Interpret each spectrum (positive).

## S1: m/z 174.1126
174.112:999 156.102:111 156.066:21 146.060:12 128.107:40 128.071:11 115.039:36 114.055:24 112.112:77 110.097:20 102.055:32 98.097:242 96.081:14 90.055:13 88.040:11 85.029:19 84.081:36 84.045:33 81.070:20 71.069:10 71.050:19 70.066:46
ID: C8H16NO3+; most likely C8H15NO3 as [M+H]+. No structure assigned. It comes off at 2.1 min.
Peak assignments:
  174.112 = C8H16NO3+ (precursor)
  156.102 = C8H14NO2+ (H2O lost)
  128.107 = C7H14NO+ (CH2O2 lost)
  128.071 = C6H10NO2+ (C2H6O lost)
  115.039 = C5H7O3+ (C3H9N lost)
  114.055 = C5H8NO2+ (C3H8O lost)
  112.112 = C7H14N+ (CH2O3 lost)
  110.097 = C7H12N+ (CH2O2 + H2O lost)
  102.055 = C4H8NO2+ (C4H8O lost)
  98.097 = C6H12N+ (C2H4O3 lost)
  96.081 = C6H10N+ (C2H6O3 lost)
  90.055 = C3H8NO2+ (C5H8O lost)
  88.040 = C3H6NO2+ (C5H10O lost)
  85.029 = C4H5O2+ (C4H11NO lost)
  84.081 = C5H10N+ (C3H6O3 lost)
  84.045 = C4H6NO+ (C4H10O2 lost)
  81.070 = C6H9+ (C2H7NO3 lost)
  71.050 = C4H7O+
  70.066 = C4H8N+

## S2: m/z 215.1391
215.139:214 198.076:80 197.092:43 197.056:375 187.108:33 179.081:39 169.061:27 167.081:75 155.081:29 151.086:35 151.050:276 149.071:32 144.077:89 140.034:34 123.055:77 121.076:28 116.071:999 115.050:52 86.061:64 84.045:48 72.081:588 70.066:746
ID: C10H19N2O3+; most likely C10H18N2O3 as [M+H]+. No structure assigned. Class: Carboxylic acids and derivatives. It comes off at 2.1 min.
Peak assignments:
  215.139 = C10H19N2O3+ (precursor)
  167.081 = C8H11N2O2+ (C2H8O lost)
  116.071 = C5H10NO2+ (C5H9NO lost)
  115.050 = C4H7N2O2+
  86.061 = C4H8NO+
  84.045 = C4H6NO+
  72.081 = C4H10N+
  70.066 = C4H8N+

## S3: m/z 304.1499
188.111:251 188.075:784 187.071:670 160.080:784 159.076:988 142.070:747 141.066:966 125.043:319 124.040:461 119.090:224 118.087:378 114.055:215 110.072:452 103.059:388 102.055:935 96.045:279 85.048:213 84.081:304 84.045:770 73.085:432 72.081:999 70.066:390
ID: C12H22N3O6+; most likely C12H21N3O6 as [M+H]+. No structure assigned. It comes off at 2.2 min.
Candidates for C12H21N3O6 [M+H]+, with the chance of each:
  Gly-Glu-Val, CC(C)C(NC(=O)C(CCC(=O)O)NC(=O)CN)C(=O)O 10%
  none of these 90%
Peak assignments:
  187.071 = C7H11N2O4+
  159.076 = C6H11N2O3+
  141.066 = C6H9N2O2+
  124.040 = C6H6NO2+
  118.087 = C5H12NO2+
  114.055 = C5H8NO2+
  110.072 = C5H8N3+
  102.055 = C4H8NO2+
  96.045 = C5H6NO+
  84.081 = C5H10N+
  84.045 = C4H6NO+
  72.081 = C4H10N+
  70.066 = C4H8N+

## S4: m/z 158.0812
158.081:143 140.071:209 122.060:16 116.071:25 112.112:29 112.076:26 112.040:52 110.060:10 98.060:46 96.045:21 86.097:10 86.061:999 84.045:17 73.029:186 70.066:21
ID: The ion is C7H12NO3+. It comes off at 2.2 min.
Peak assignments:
  158.081 = C7H12NO3+ (precursor)
  140.071 = C7H10NO2+ (H2O lost)
  112.040 = C5H6NO2+ (C2H6O lost)
  98.060 = C5H8NO+ (C2H4O2 lost)
  86.061 = C4H8NO+ (C3H4O2 lost)
  73.029 = C3H5O2+ (C4H7NO lost)

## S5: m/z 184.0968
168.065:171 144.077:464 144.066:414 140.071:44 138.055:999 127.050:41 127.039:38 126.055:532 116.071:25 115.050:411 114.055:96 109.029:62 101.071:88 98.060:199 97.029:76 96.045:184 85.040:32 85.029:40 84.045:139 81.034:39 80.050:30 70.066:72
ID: The ion is C9H14NO3+. It comes off at 2.3 min.
Peak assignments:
  168.065 = C8H10NO3+ (CH4 lost)
  144.066 = C6H10NO3+ (C3H4 lost)
  140.071 = C7H10NO2+ (C2H4O lost)
  138.055 = C7H8NO2+ (C2H6O lost)
  126.055 = C6H8NO2+ (C3H6O lost)
  114.055 = C5H8NO2+ (C4H6O lost)
  109.029 = C6H5O2+ (C3H9NO lost)
  98.060 = C5H8NO+ (C4H6O2 lost)
  97.029 = C5H5O2+ (C4H9NO lost)
  96.045 = C5H6NO+ (C4H8O2 lost)
  84.045 = C4H6NO+
  70.066 = C4H8N+

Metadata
Source: Streptomyces clavuligerus
Instrument: Q Exactive
Genotype: nocE overexpression
Extract: methanol
Data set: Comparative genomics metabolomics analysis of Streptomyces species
